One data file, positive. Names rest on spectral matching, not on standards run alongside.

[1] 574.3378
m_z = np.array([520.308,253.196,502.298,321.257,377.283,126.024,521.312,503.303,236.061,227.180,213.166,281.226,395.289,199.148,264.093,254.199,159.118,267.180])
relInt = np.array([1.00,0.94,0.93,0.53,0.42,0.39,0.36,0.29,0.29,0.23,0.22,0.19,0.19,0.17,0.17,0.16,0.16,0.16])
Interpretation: [M+H]+ of C29H51NO8S; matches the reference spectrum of CC(CCC(O)C(C)C(=O)NCCS(=O)(=O)O)C1CCC2C3C(O)CC4CC(O)CCC4(C)C3CC(O)C12C. A positional isomer or stereoisomer could give the same spectrum. RT = 4.4 min.
Assigned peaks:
m/z 520.308 C29H46NO5S+ (loss of 3 H2O)
m/z 502.298 C29H44NO4S+ (loss of H8O4)
m/z 281.226 C21H29+
m/z 227.180 C17H23+
m/z 213.166 C13H25S+
m/z 199.148 C15H19+
m/z 159.118 C12H15+

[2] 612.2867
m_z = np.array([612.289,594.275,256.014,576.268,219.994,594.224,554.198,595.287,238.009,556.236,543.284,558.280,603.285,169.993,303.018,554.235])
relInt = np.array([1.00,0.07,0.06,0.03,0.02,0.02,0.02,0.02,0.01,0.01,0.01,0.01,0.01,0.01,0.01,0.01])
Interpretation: Formula only (level 4): C33H39F2N3O6, [M+H]+. RT = 4.4 min.
Assigned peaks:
m/z 612.289 C33H40F2N3O6+ (precursor)
m/z 594.275 C33H38F2N3O5+ (loss of H2O)
m/z 576.268 C33H36F2N3O4+ (loss of 2 H2O)
m/z 554.235 C31H34F2NO6+ (loss of C2H6N2)

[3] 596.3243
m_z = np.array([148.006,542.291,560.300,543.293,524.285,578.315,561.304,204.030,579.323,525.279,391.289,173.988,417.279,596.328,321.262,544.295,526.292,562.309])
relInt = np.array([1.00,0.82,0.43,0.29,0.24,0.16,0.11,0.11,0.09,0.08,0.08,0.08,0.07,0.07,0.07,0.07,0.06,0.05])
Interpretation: Level 2: C29H51NO8S | [M+Na]+ | CC12CCC(O)CC1CC(O)C1C2CC(O)C2(C)C(C(C)CCC(O)C(C)C(=O)NCCS(=O)(=O)O)CCC12. RT = 4.4 min.
Assigned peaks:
m/z 596.328 C29H51NNaO8S+ (precursor)
m/z 578.315 C29H49NNaO7S+ (loss of H2O)
m/z 148.006 C4H6NO3S+

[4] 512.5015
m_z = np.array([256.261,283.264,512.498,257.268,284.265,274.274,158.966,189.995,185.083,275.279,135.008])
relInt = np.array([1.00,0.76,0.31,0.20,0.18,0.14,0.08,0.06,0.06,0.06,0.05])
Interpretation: The ion is C32H66NO3+. RT = 7.5 min.
Assigned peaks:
m/z 512.498 C32H66NO3+ (precursor)
m/z 283.264 C18H35O2+
m/z 274.274 C16H36NO2+
m/z 256.261 C16H34NO+

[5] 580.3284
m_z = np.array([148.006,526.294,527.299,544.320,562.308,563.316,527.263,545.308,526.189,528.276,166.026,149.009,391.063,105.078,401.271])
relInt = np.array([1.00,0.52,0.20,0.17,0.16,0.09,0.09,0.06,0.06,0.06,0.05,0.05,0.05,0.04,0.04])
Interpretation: C29H51NNaO7S+; most likely C29H51NO7S as [M+Na]+. No structure assigned. Class: Steroids and steroid derivatives. RT = 5.0 min.
Assigned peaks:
m/z 148.006 C4H6NO3S+
Structure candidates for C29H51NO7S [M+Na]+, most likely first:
CC(CCCC(C)C1CCC2C3C(O)CC4CC(O)CCC4(C)C3CC(O)C12C)C(=O)NCCS(=O)(=O)O (30%)
not listed (70%)

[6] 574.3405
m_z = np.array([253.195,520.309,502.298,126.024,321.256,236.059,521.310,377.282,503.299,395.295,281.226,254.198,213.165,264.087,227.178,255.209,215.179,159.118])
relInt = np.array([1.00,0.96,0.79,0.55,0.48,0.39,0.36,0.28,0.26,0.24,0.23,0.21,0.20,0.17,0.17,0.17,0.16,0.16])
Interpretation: [M+H]+ of C29H51NO8S; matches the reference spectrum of CC(CCC(O)C(C)C(=O)NCCS(=O)(=O)O)C1CCC2C3C(O)CC4CC(O)CCC4(C)C3CC(O)C12C. Stereochemistry is not determined. RT = 4.4 min.
Assigned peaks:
m/z 520.309 C29H46NO5S+ (loss of 3 H2O)
m/z 502.298 C29H44NO4S+ (loss of H8O4)
m/z 377.282 C27H37O+ (loss of C2H15NO7S)
m/z 281.226 C21H29+
m/z 255.209 C19H27+
m/z 253.195 C19H25+
m/z 236.059 C8H14NO5S+
m/z 227.178 C17H23+
m/z 215.179 C16H23+
m/z 159.118 C12H15+

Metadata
Instrument: maXis
Method: positive mode LC-MS/MS, maXis
Run type: blank
Data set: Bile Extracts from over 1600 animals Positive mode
